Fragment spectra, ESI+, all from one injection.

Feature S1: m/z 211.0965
very strong, 50-100%:
211.096 [C11H15O4+ (precursor)], 149.060 [C9H9O2+ loss of C2H6O2], 105.033 [C7H5O+ loss of C4H10O3]
strong, 20-50%:
193.122, 165.127, 151.112, 147.117, 133.101 [C10H13+ loss of CH2O4], 119.085 [C9H11+ loss of C2H4O4], 109.101 [C8H13+ loss of C3H2O4], 107.086 [C8H11+ loss of C3H4O4], 99.044 [C5H7O2+ loss of C6H8O2], 95.085 [C7H11+ loss of C4H4O4], 93.070 [C7H9+ loss of C4H6O4]
Assignment: Ion C11H15O4+, likely [M+H]+ of C11H14O4; structure open. (p = 0.96). Retention time: 509 s.
Structure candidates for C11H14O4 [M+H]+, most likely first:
- 2-(2-Hydroxyethoxy)ethyl benzoate, O=C(OCCOCCO)c1ccccc1: 0.44
- something else: 0.56

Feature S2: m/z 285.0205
very strong, 50-100%:
156.011 [C6H6NO2S+ (piece *S(=O)(=O)c1ccc(N)cc1)]
strong, 20-50%:
108.044 [C6H6NO+ loss of C4H4ClN3OS]
medium, 5-20%:
285.020 [C10H10ClN4O2S+ (precursor)], 240.232, 92.049 [C6H6N+ (piece *c1ccc(N)cc1)]
weak, 0-5%:
130.017 [C4H5ClN3+ (piece *Nc1ccc(Cl)nn1)]
Assignment: Sulfachloropyridazine, C10H9ClN4O2S, [M+H]+, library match (level 2). SMILES Nc1ccc(S(=O)(=O)Nc2ccc(Cl)nn2)cc1. Compound class: Benzenoids / Benzene and substituted derivatives. Retention time: 512 s.

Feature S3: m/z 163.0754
very strong, 50-100%:
105.033 [C7H5O+ loss of C3H6O]
strong, 20-50%:
163.075 [C10H11O2+ (precursor)]
medium, 5-20%:
139.982, 116.966
weak, 0-5%:
140.030
Assignment: Composition C10H11O2+; not identified further. (p = 1.00). Retention time: 515 s.
Structure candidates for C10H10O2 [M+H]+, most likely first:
- Allyl benzoate, C=CCOC(=O)c1ccccc1: 0.26
- Benzoylacetone, CC(=O)CC(=O)c1ccccc1: 0.17
- something else: 0.57

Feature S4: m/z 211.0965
very strong, 50-100%:
211.095 [C11H15O4+ (precursor)], 149.060 [C9H9O2+ loss of C2H6O2]
strong, 20-50%:
193.122, 133.101 [C10H13+ loss of CH2O4], 105.033 [C7H5O+ loss of C4H10O3], 99.044 [C5H7O2+ loss of C6H8O2], 95.086 [C7H11+ loss of C4H4O4]
medium, 5-20%:
175.148, 165.128, 153.091 [C9H13O2+ loss of C2H2O2], 147.116, 135.117, 95.049 [C6H7O+ loss of C5H8O3], 81.070 [C6H9+ loss of C5H6O4]
Assignment: Composition C11H15O4+; not identified further. Class: Benzene and substituted derivatives. (p = 1.00). Retention time: 515 s.

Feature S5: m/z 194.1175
very strong, 50-100%:
194.117 [C11H16NO2+ (precursor)], 135.044 [C8H7O2+ loss of C3H9N]
medium, 5-20%:
120.081 [C8H10N+ loss of C3H6O2]
weak, 0-5%:
148.075 [C9H10NO+ loss of C2H6O], 107.049 [C7H7O+ loss of C4H9NO]
Assignment: Ion C11H16NO2+, likely [M+H]+ of C11H15NO2; structure open. (p = 0.94). Retention time: 517 s.
Structure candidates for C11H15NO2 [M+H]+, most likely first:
- pentyl pyridine-4-carboxylate, CCCCCOC(=O)c1ccncc1: 0.42
- something else: 0.58

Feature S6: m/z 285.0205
very strong, 50-100%:
156.011 [C6H6NO2S+ (piece *S(=O)(=O)c1ccc(N)cc1)]
strong, 20-50%:
108.044 [C6H6NO+ loss of C4H4ClN3OS]
medium, 5-20%:
285.021 [C10H10ClN4O2S+ (precursor)], 130.016 [C4H5ClN3+ (piece *Nc1ccc(Cl)nn1)], 92.049 [C6H6N+ (piece *c1ccc(N)cc1)]
weak, 0-5%:
253.085, 240.233
Assignment: [M+H]+, C10H9ClN4O2S, Clc1ccc(NS(=O)(=O)c2ccc(N)cc2)nn1, Sulfachloropyridazine [level 2]. Class: Benzenoids / Benzene and substituted derivatives. Retention time: 518 s.

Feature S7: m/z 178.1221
very strong, 50-100%:
178.123 [C11H16NO+ (precursor)]
strong, 20-50%:
119.049 [C8H7O+ loss of C3H9N]
medium, 5-20%:
91.054 [C7H7+ loss of C4H9NO]
weak, 0-5%:
88.022
Assignment: Composition C11H16NO+; not identified further. (p = 1.00). Retention time: 520 s.
Structure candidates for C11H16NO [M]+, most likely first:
- trimethyl(phenacyl)azanium, C[N+](C)(C)CC(=O)c1ccccc1: 0.31
- something else: 0.69

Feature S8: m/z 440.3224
very strong, 50-100%:
117.091 [C6H13O2+], 115.075 [C6H11O2+]
strong, 20-50%:
175.133 [C9H19O3+]
medium, 5-20%:
299.314, 233.175 [C12H25O4+], 231.160 [C12H23O4+], 173.117 [C9H17O3+], 113.060 [C6H9O2+], 97.065 [C6H9O+]
Assignment: Ion C21H46NO8+, likely [M+NH4]+ of C21H42O8; structure open. Class: Organooxygen compounds. (p = 0.97). Retention time: 529 s.
Structure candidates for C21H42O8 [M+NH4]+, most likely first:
- CC(O)COC(C)COC(C)COC(C)COC(C)COC(C)COCC1CO1 (in silico): 0.13
- something else: 0.87

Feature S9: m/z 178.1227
very strong, 50-100%:
178.123 [C11H16NO+ (precursor)]
strong, 20-50%:
119.049 [C8H7O+ loss of C3H9N]
medium, 5-20%:
91.054 [C7H7+ loss of C4H9NO]
weak, 0-5%:
88.022
Assignment: Composition C11H16NO+; not identified further. (p = 1.00). Retention time: 529 s.
Structure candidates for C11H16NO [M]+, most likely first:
- trimethyl(phenacyl)azanium, C[N+](C)(C)CC(=O)c1ccccc1: 0.15
- (2-formylphenyl)methyl-trimethylazanium, C[N+](C)(C)Cc1ccccc1C=O: 0.05
- something else: 0.80

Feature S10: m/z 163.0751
very strong, 50-100%:
105.033 [C7H5O+ loss of C3H6O]
strong, 20-50%:
163.075 [C10H11O2+ (precursor)]
medium, 5-20%:
139.982, 116.966
weak, 0-5%:
140.030, 84.960
Assignment: Composition C10H11O2+; not identified further. (p = 1.00). Retention time: 535 s.
Structure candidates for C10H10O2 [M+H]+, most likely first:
- Allyl benzoate, C=CCOC(=O)c1ccccc1: 0.48
- Benzoylacetone, CC(=O)CC(=O)c1ccccc1: 0.17
- something else: 0.35

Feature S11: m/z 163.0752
very strong, 50-100%:
105.033 [C7H5O+ loss of C3H6O]
strong, 20-50%:
163.075 [C10H11O2+ (precursor)]
medium, 5-20%:
139.982, 116.966
weak, 0-5%:
140.030, 95.049 [C6H7O+ loss of C4H4O]
Assignment: Composition C10H11O2+; not identified further. (p = 0.94). Retention time: 541 s.
Structure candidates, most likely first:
- 3-hydroxypropyl benzoate, O=C(OCCCO)c1ccccc1 as [M+H-H2O]+: 0.05
- Benzoylacetone, CC(=O)CC(=O)c1ccccc1 as [M+H]+: 0.05
- Allyl benzoate, C=CCOC(=O)c1ccccc1 as [M+H]+: 0.04
- something else: 0.86

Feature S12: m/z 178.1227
very strong, 50-100%:
178.123 [C11H16NO+ (precursor)]
strong, 20-50%:
119.049 [C8H7O+ loss of C3H9N]
medium, 5-20%:
91.054 [C7H7+ loss of C4H9NO], 88.022
weak, 0-5%:
130.010
Assignment: Composition C11H16NO+; not identified further. (p = 1.00). Retention time: 554 s.
Structure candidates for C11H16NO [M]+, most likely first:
- trimethyl(phenacyl)azanium, C[N+](C)(C)CC(=O)c1ccccc1: 0.31
- something else: 0.69

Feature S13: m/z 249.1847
very strong, 50-100%:
249.185 [C16H25O2+ (precursor)], 189.164 [C14H21+ loss of C2H4O2]
strong, 20-50%:
231.174 [C16H23O+ loss of H2O], 133.101 [C10H13+ loss of C6H12O2], 129.091 [C7H13O2+ loss of C9H12], 119.086 [C9H11+ loss of C7H14O2]
medium, 5-20%:
213.165 [C16H21+ loss of 2 H2O], 203.179 [C15H23+ loss of CH2O2], 203.059, 191.143 [C13H19O+ loss of C3H6O], 187.148 [C14H19+ loss of C2H6O2], 147.117 [C11H15+ loss of C5H10O2], 111.081 [C7H11O+ loss of C9H14O], 93.070 [C7H9+ loss of C9H16O2]
Assignment: Composition C16H25O2+; not identified further. (p = 1.00). Retention time: 562 s.

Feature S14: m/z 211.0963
very strong, 50-100%:
211.096 [C11H15O4+ (precursor)], 149.060 [C9H9O2+ loss of C2H6O2]
strong, 20-50%:
200.130, 193.122, 175.148, 151.112, 147.116, 133.101 [C10H13+ loss of CH2O4], 119.085 [C9H11+ loss of C2H4O4], 109.101 [C8H13+ loss of C3H2O4], 105.034 [C7H5O+ loss of C4H10O3], 99.044 [C5H7O2+ loss of C6H8O2], 95.086 [C7H11+ loss of C4H4O4], 81.070 [C6H9+ loss of C5H6O4]
Assignment: Ion C11H15O4+, likely [M+H]+ of C11H14O4; structure open. Class: Benzene and substituted derivatives. (p = 0.96). Retention time: 566 s.

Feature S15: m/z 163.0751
very strong, 50-100%:
105.034 [C7H5O+ loss of C3H6O]
strong, 20-50%:
163.075 [C10H11O2+ (precursor)], 145.065 [C10H9O+ loss of H2O]
medium, 5-20%:
139.982, 117.070 [C9H9+ loss of CH2O2], 116.966
Assignment: Composition C10H11O2+; not identified further. (p = 1.00). Retention time: 566 s.

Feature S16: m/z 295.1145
very strong, 50-100%:
295.114 [C13H20NaO6+ (precursor)]
strong, 20-50%:
209.078 [C9H14NaO4+ loss of C4H6O2], 195.063 [C8H12NaO4+ loss of C5H8O2]
Assignment: Ion C13H20NaO6+, likely [M+Na]+ of C13H20O6; structure open. (p = 0.97). Retention time: 569 s.
Structure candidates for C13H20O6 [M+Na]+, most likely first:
- CCC1CC(=O)OC(C)CC(=O)OC(C)CC(=O)O1: 0.17
- CC1CCC(=O)OC(C)CC(=O)OC(C)CC(=O)O1 (in silico): 0.11
- something else: 0.72

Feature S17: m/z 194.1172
very strong, 50-100%:
194.117 [C11H16NO2+ (precursor)], 135.044 [C8H7O2+ loss of C3H9N]
medium, 5-20%:
156.080, 147.075
weak, 0-5%:
162.080, 107.049 [C7H7O+ loss of C4H9NO]
Assignment: Composition C11H16NO2+; not identified further. (p = 1.00). Retention time: 570 s.

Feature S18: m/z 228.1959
very strong, 50-100%:
175.148 [C13H19+ loss of 2 H2O + NH3], 109.101 [C8H13+ loss of C5H13NO2], 95.085 [C7H11+ loss of C6H15NO2]
strong, 20-50%:
193.158 [C13H21O+ loss of H2O + NH3], 181.951, 163.940, 133.101 [C10H13+ loss of C3H13NO2], 97.101 [C7H13+ loss of C6H13NO2], 83.086 [C6H11+ loss of C7H15NO2], 81.070 [C6H9+ loss of C7H17NO2]
medium, 5-20%:
228.197 [C13H26NO2+ (precursor)], 119.086 [C9H11+ loss of C4H15NO2], 93.070 [C7H9+ loss of C6H17NO2], 85.065 [C5H9O+ loss of C8H17NO]
Assignment: Composition C13H26NO2+; not identified further. Class: Fatty Acyls. (p = 1.00). Retention time: 575 s.

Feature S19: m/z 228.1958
very strong, 50-100%:
175.148 [C13H19+ loss of 2 H2O + NH3], 109.101 [C8H13+ loss of C5H13NO2], 95.086 [C7H11+ loss of C6H15NO2]
strong, 20-50%:
193.159 [C13H21O+ loss of H2O + NH3], 133.101 [C10H13+ loss of C3H13NO2], 97.101 [C7H13+ loss of C6H13NO2], 83.086 [C6H11+ loss of C7H15NO2], 81.070 [C6H9+ loss of C7H17NO2]
medium, 5-20%:
228.196 [C13H26NO2+ (precursor)], 151.148 [C11H19+ loss of C2H7NO2], 147.117 [C11H15+ loss of C2H11NO2], 119.085 [C9H11+ loss of C4H15NO2], 111.080 [C7H11O+ loss of C6H15NO], 93.070 [C7H9+ loss of C6H17NO2]
Assignment: Composition C13H26NO2+; not identified further. Class: Fatty Acyls. (p = 1.00). Retention time: 580 s.

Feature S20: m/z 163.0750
very strong, 50-100%:
105.033 [C7H5O+ loss of C3H6O]
strong, 20-50%:
163.075 [C10H11O2+ (precursor)]
medium, 5-20%:
139.982, 116.966
Assignment: Composition C10H11O2+; not identified further. (p = 1.00). Retention time: 583 s.
Structure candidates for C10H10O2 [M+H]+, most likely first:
- Allyl benzoate, C=CCOC(=O)c1ccccc1: 0.48
- Benzoylacetone, CC(=O)CC(=O)c1ccccc1: 0.17
- something else: 0.35

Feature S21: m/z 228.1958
very strong, 50-100%:
175.148 [C13H19+ loss of 2 H2O + NH3], 109.101 [C8H13+ loss of C5H13NO2], 95.085 [C7H11+ loss of C6H15NO2]
strong, 20-50%:
193.159 [C13H21O+ loss of H2O + NH3], 133.101 [C10H13+ loss of C3H13NO2], 97.101 [C7H13+ loss of C6H13NO2], 83.086 [C6H11+ loss of C7H15NO2], 81.070 [C6H9+ loss of C7H17NO2]
medium, 5-20%:
228.196 [C13H26NO2+ (precursor)], 151.148 [C11H19+ loss of C2H7NO2], 147.117 [C11H15+ loss of C2H11NO2], 119.085 [C9H11+ loss of C4H15NO2], 111.080 [C7H11O+ loss of C6H15NO], 93.070 [C7H9+ loss of C6H17NO2]
Assignment: Composition C13H26NO2+; not identified further. Class: Fatty Acyls. (p = 1.00). Retention time: 586 s.

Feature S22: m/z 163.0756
very strong, 50-100%:
105.033 [C7H5O+ loss of C3H6O]
strong, 20-50%:
163.075 [C10H11O2+ (precursor)]
medium, 5-20%:
139.982, 135.081 [C9H11O+ loss of CO], 116.966
weak, 0-5%:
123.080
Assignment: Composition C10H11O2+; not identified further. (p = 1.00). Retention time: 589 s.
Structure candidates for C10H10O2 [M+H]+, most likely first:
- Allyl benzoate, C=CCOC(=O)c1ccccc1: 0.48
- Benzoylacetone, CC(=O)CC(=O)c1ccccc1: 0.17
- something else: 0.35

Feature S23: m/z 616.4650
very strong, 50-100%:
117.091 [C6H13O2+]
strong, 20-50%:
175.133 [C9H19O3+], 115.075 [C6H11O2+]
medium, 5-20%:
447.347, 233.176 [C12H25O4+], 99.080 [C6H11O+]
weak, 0-5%:
246.844, 101.096 [C6H13O+]
Assignment: PPG (10), CC(O)COC(C)COC(C)COC(C)COC(C)COC(C)COC(C)COC(C)COC(C)COC(C)CO or a close isomer (C30H62O11, [M+NH4]+). Class: Organooxygen compounds. (p = 0.93). Retention time: 592 s.
Structure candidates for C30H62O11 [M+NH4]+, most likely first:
- PPG (10), CC(O)COC(C)COC(C)COC(C)COC(C)COC(C)COC(C)COC(C)COC(C)COC(C)CO: 0.47
- CC(O)COC(C)COC(C)COC(C)COC(C)COCC(C)OCC(C)OCC(C)OCC(C)OCC(C)O: 0.10
- something else: 0.43

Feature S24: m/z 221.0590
very strong, 50-100%:
221.059 [C10H10ClN4+ (precursor)]
strong, 20-50%:
186.090 [C10H10N4+•]
medium, 5-20%:
185.082 [C10H9N4+ loss of HCl], 180.102, 147.117
weak, 0-5%:
203.179, 152.070, 149.133, 121.101, 108.068 [C6H8N2+•], 107.060 [C6H7N2+ loss of C4H3ClN2], 95.085, 95.049, 90.977
Assignment: Ion C10H10ClN4+, likely [M+H]+ of C10H9ClN4; structure open. (p = 0.96). Retention time: 595 s.

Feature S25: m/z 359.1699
very strong, 50-100%:
83.049 [C5H7O+]
strong, 20-50%:
101.060 [C5H9O2+]
medium, 5-20%:
169.086 [C9H13O3+ loss of C8H14O5], 155.070 [C8H11O3+], 87.044 [C4H7O2+]
Assignment: Composition C17H27O8+; not identified further. Another ion of the same compound would help confirm this. (p = 0.97). Retention time: 597 s.

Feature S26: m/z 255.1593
very strong, 50-100%:
195.138 [C12H19O2+ loss of C2H4O2]
strong, 20-50%:
149.132 [C11H17+ loss of C3H6O4]
medium, 5-20%:
255.159 [C14H23O4+ (precursor)], 177.127 [C12H17O+ loss of C2H6O3], 167.143 [C11H19O+ loss of C3H4O3], 151.148 [C11H19+ loss of C3H4O4], 139.075 [C8H11O2+ loss of C6H12O2], 137.096 [C9H13O+ loss of C5H10O3], 121.101 [C9H13+ loss of C5H10O4], 109.101 [C8H13+ loss of C6H10O4], 95.086 [C7H11+ loss of C7H12O4], 93.070 [C7H9+ loss of C7H14O4], 83.086 [C6H11+ loss of C8H12O4], 83.049 [C5H7O+ loss of C9H16O3]
Assignment: Composition C14H23O4+; not identified further. (p = 0.99). Retention time: 599 s.

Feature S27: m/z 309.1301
very strong, 50-100%:
309.130 [C14H22NaO6+ (precursor)]
strong, 20-50%:
223.094 [C10H16NaO4+ loss of C4H6O2]
medium, 5-20%:
211.097 [C11H15O4+ loss of C3H7NaO2], 195.063 [C8H12NaO4+ loss of C6H10O2]
weak, 0-5%:
291.195, 273.184, 209.079 [C9H14NaO4+ loss of C5H8O2], 111.080 [C7H11O+ loss of C7H11NaO5], 81.070 [C6H9+]
Assignment: Ion C14H22NaO6+, likely [M+Na]+ of C14H22O6; structure open. (p = 0.95). Retention time: 602 s.

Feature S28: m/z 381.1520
very strong, 50-100%:
381.152 [C17H26NaO8+ (precursor)]
strong, 20-50%:
295.115 [C13H20NaO6+ loss of C4H6O2], 281.099 [C12H18NaO6+ loss of C5H8O2], 209.078 [C9H14NaO4+ loss of C8H12O4], 195.063 [C8H12NaO4+ loss of C9H14O4]
weak, 0-5%:
109.026 [C4H6NaO2+]
Assignment: Ion C17H26NaO8+, likely [M+Na]+ of C17H26O8; structure open. (p = 0.99). Retention time: 604 s.
Structure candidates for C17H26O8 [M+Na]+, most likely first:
- CC1CCC(=O)OC(C)CC(=O)OC(C)CC(=O)OC(C)CC(=O)O1 (in silico): 0.15
- CCC1CC(=O)OC(C)CC(=O)OC(C)CC(=O)OC(C)CC(=O)O1 (in silico): 0.05
- something else: 0.80

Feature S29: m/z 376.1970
very strong, 50-100%:
83.049 [C5H7O+]
strong, 20-50%:
155.070 [C8H11O3+]
medium, 5-20%:
169.086 [C9H13O3+], 87.044 [C4H7O2+]
Assignment: Ion C17H30NO8+, likely [M+NH4]+ of C17H26O8; structure open. Class: Carboxylic acids and derivatives. (p = 0.99). Retention time: 604 s.
Structure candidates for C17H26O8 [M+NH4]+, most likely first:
- CC1CCC(=O)OC(C)CC(=O)OC(C)CC(=O)OC(C)CC(=O)O1 (in silico): 0.16
- something else: 0.84

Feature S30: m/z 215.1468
very strong, 50-100%:
215.146 [C12H23OS+ (precursor)]
medium, 5-20%:
109.101 [C8H13+ loss of C4H10OS], 97.101 [C7H13+ loss of C5H10OS], 95.086 [C7H11+ loss of C5H12OS], 83.086 [C6H11+ loss of C6H12OS], 81.070 [C6H9+ loss of C6H14OS]
weak, 0-5%:
165.164 [C12H21+ loss of H2OS], 150.900, 141.091, 132.890, 123.117 [C9H15+ loss of C3H8OS], 105.037 [C4H9OS+ loss of C8H14], 91.021 [C3H7OS+ loss of C9H16], 77.006 [C2H5OS+ loss of C10H18]
Assignment: Ion C12H23OS+, likely [M+H]+ of C12H22OS; structure open. (p = 0.91). Retention time: 610 s.

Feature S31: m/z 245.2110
very strong, 50-100%:
183.174 [C12H23O+ loss of C2H6O2], 165.164 [C12H21+ loss of C2H8O3], 109.101 [C8H13+ loss of C6H16O3], 95.085 [C7H11+ loss of C7H18O3]
strong, 20-50%:
123.117 [C9H15+ loss of C5H14O3], 111.117 [C8H15+ loss of C6H14O3], 81.070 [C6H9+ loss of C8H20O3]
medium, 5-20%:
227.201 [C14H27O2+ loss of H2O], 99.080 [C6H11O+ loss of C8H18O2], 97.101 [C7H13+ loss of C7H16O3], 85.065 [C5H9O+ loss of C9H20O2], 83.086 [C6H11+ loss of C8H18O3]
Assignment: Ion C14H29O3+, likely [M+H]+ of C14H28O3; structure open. (p = 0.87). Retention time: 612 s.

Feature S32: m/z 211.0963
very strong, 50-100%:
211.098 [C11H15O4+ (precursor)], 175.148, 95.085 [C7H11+ loss of C4H4O4]
strong, 20-50%:
193.159, 170.154, 149.060 [C9H9O2+ loss of C2H6O2], 135.117, 133.101 [C10H13+ loss of CH2O4], 119.085 [C9H11+ loss of C2H4O4], 109.101 [C8H13+ loss of C3H2O4], 105.033 [C7H5O+ loss of C4H10O3], 99.044 [C5H7O2+ loss of C6H8O2], 83.086 [C6H11+ loss of C5H4O4], 81.070 [C6H9+ loss of C5H6O4]
Assignment: Ion C11H15O4+, likely [M+H]+ of C11H14O4; structure open. (p = 0.93). Retention time: 613 s.

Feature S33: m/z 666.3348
very strong, 50-100%:
155.070 [C8H11O3+], 83.049 [C5H7O+]
strong, 20-50%:
173.081 [C8H13O4+], 169.086 [C9H13O3+], 101.060 [C5H9O2+], 87.044 [C4H7O2+]
medium, 5-20%:
359.171 [C17H27O8+], 273.133 [C13H21O6+], 259.117 [C12H19O6+], 255.122 [C13H19O5+], 187.096 [C9H15O4+], 183.102 [C10H15O3+], 97.065 [C6H9O+]
Assignment: Ion C30H52NO15+, likely [M+NH4]+ of C30H48O15; structure open. Class: Carboxylic acids and derivatives. (p = 0.98). Retention time: 615 s.
